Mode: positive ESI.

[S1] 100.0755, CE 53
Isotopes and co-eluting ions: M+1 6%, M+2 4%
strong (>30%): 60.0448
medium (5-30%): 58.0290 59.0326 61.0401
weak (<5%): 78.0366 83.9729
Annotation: The ion is C5H10NO+. Retention time: 29.3 min.

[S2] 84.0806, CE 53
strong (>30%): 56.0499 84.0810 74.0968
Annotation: The ion is C5H10N+. Retention time: 29.4 min.
Candidates for C5H11NO [M+H-H2O]+, with the chance of each: N-Butylformamide, CCCCNC=O: 17%; Diethylformamide, CCN(C=O)CC: 3%; something else: 80%

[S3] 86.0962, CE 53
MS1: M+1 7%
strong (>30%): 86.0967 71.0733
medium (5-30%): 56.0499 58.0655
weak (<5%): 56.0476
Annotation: Ion C5H12N+, likely [M+H]+ of C5H11N; structure open. Likely class: Organonitrogen compounds. Retention time: 29.6 min.

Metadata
Organism: Rattus norvegicus
Acquired on: Thermo Q Exactive Orbitrap
Study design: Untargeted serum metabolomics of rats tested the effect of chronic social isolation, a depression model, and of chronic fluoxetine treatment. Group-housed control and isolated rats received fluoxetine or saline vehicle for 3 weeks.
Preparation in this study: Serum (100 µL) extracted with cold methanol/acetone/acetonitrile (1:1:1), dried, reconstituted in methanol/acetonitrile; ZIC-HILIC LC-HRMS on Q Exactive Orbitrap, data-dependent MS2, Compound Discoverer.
Sample: treatment: vehicle (saline); time: 3 weeks treatment; health: control (group housed); material: serum
Data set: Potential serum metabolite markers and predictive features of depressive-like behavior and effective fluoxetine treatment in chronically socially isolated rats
